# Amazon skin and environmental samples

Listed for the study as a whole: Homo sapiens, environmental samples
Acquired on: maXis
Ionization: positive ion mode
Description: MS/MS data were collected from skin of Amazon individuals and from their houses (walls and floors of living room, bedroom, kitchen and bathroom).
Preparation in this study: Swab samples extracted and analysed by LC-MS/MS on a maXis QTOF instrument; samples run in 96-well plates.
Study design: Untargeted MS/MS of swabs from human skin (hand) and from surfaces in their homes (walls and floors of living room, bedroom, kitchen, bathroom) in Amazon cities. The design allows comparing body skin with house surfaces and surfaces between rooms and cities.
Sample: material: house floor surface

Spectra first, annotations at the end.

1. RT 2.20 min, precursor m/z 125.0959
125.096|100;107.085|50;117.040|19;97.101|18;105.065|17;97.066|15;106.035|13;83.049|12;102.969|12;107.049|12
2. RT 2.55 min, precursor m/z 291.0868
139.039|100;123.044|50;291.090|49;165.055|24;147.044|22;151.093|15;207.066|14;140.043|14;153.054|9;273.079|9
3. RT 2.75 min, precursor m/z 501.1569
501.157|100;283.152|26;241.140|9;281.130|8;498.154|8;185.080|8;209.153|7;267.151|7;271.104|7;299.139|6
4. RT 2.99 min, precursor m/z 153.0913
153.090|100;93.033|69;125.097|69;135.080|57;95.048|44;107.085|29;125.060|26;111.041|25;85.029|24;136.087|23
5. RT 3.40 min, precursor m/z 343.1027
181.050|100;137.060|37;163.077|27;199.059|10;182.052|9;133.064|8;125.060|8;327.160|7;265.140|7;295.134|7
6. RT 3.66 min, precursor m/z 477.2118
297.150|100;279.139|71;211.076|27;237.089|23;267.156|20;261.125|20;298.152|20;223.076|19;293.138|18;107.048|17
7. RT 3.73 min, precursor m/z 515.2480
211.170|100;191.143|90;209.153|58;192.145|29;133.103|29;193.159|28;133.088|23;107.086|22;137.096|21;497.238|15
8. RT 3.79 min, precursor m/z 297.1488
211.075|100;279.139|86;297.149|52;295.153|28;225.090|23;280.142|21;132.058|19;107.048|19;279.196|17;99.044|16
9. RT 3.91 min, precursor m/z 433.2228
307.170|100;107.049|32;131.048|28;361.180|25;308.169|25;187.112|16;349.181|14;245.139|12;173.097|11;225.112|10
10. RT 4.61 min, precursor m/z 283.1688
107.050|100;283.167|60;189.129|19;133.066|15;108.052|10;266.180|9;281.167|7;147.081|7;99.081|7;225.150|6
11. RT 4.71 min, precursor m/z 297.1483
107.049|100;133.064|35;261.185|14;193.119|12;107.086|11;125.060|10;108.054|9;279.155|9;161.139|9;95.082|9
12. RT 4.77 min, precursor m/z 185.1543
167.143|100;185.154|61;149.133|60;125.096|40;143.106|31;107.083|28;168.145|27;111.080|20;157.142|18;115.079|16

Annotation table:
1 (125.0959): The ion is C8H13O+. Estimated probability 0.99.
Chance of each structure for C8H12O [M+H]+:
- 2,3-Dimethyl-2-cyclohexen-1-one, CC1=C(C)C(=O)CCC1, p=0.22
- not listed, p=0.78
Annotated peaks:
- 125.096 = C8H13O+ (precursor)
- 107.085 = C8H11+
- 97.101 = C7H13+
- 83.049 = C5H7O+
2 (291.0868): The ion is C15H15O6+.
Chance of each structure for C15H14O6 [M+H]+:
- epicatechin, Oc1cc(O)c2c(c1)OC(c1ccc(O)c(O)c1)C(O)C2, p=0.24
- Robinetinidol, Oc1ccc2c(c1)OC(c1cc(O)c(O)c(O)c1)C(O)C2, p=0.06
- 2-(2,3-dihydroxyphenyl)-3,4-dihydro-2H-chromene-3,5,7-triol, Oc1cc(O)c2c(c1)OC(c1cccc(O)c1O)C(O)C2, p=0.04
- Mesquitol, Oc1ccc(C2Oc3c(ccc(O)c3O)CC2O)cc1O, p=0.03
- not listed, p=0.63
Annotated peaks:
- 291.090 = C15H15O6+ (precursor)
- 207.066 = C11H11O4+
- 165.055 = C9H9O3+
- 153.054 = C8H9O3+
- 147.044 = C9H7O2+
- 139.039 = C7H7O3+
- 123.044 = C7H7O2+
3 (501.1569): Not annotated.
4 (153.0913): The ion is C9H13O2+. Estimated probability 0.98.
Chance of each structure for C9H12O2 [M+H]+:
- 2-butylcyclopent-4-ene-1,3-dione, CCCCC1C(=O)C=CC1=O, p=0.05
- 2-propyl-2H-oxepin-7-one, CCCC1C=CC=CC(=O)O1, p=0.05
- not listed, p=0.90
Annotated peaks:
- 153.090 = C9H13O2+ (precursor)
- 136.087 = C9H12O+•
- 135.080 = C9H11O+
- 125.097 = C8H13O+
- 125.060 = C7H9O2+
- 107.085 = C8H11+
- 93.033 = C6H5O+
- 85.029 = C4H5O2+
5 (343.1027): The ion is C15H19O9+. Estimated probability 0.93.
Annotated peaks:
- 199.059 = C9H11O5+
- 181.050 = C9H9O4+
- 137.060 = C8H9O2+
- 125.060 = C7H9O2+
6 (477.2118): C25H33O9+; most likely C25H32O9 as [M+H]+. No structure assigned. Estimated probability 0.97.
Annotated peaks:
- 297.150 = C19H21O3+
- 293.138 = C16H21O5+
- 279.139 = C19H19O2+
- 223.076 = C15H11O2+
- 211.076 = C14H11O2+
7 (515.2480): The ion is C25H39O11+.
Annotated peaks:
- 497.238 = C25H37O10+
- 211.170 = C13H23O2+
- 209.153 = C13H21O2+
- 193.159 = C13H21O+
- 191.143 = C13H19O+
- 137.096 = C9H13O+
- 107.086 = C8H11+
8 (297.1488): C19H21O3+; most likely C19H20O3 as [M+H]+. No structure assigned. Estimated probability 0.92.
Chance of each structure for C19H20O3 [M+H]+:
- Acerogenin L, O=C1CCCCc2ccc(cc2)Oc2cc(ccc2O)CC1, p=0.11
- Oc1ccc2cc1Oc1ccc(cc1)CCC(O)CCC=C2 (in silico), p=0.05
- not listed, p=0.84
Annotated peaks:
- 297.149 = C19H21O3+ (precursor)
- 279.139 = C19H19O2+
- 225.090 = C15H13O2+
- 211.075 = C14H11O2+
- 107.048 = C7H7O+
- 99.044 = C5H7O2+
9 (433.2228): C24H33O7+; most likely C24H32O7 as [M+H]+. No structure assigned. Estimated probability 0.95.
Annotated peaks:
- 361.180 = C24H25O3+
- 349.181 = C23H25O3+
- 307.170 = C21H23O2+
- 245.139 = C12H21O5+
- 225.112 = C12H17O4+
- 187.112 = C13H15O+
- 173.097 = C12H13O+
- 107.049 = C7H7O+
10 (283.1688): The ion is C19H23O2+.
Annotated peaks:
- 283.167 = C19H23O2+ (precursor)
- 147.081 = C10H11O+
- 107.050 = C7H7O+
- 99.081 = C6H11O+
11 (297.1483): The ion is C19H21O3+.
Chance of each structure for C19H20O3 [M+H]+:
- Platyphyllenone, O=C(C=CCCc1ccc(O)cc1)CCc1ccc(O)cc1, p=0.13
- not listed, p=0.87
Annotated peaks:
- 125.060 = C7H9O2+
- 107.086 = C8H11+
- 107.049 = C7H7O+
12 (185.1543): The ion is C11H21O2+. Likely class: Lactones.
Chance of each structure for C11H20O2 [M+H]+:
- delta-Undecalactone, CCCCCCC1CCCC(=O)O1, p=0.19
- CCCCCCC1(C)CCC(=O)O1, p=0.11
- gamma-Undecalactone, CCCCCCCC1CCC(=O)O1, p=0.06
- not listed, p=0.64
Annotated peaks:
- 185.154 = C11H21O2+ (precursor)
- 167.143 = C11H19O+
- 149.133 = C11H17+
- 143.106 = C8H15O2+
- 125.096 = C8H13O+
- 111.080 = C7H11O+
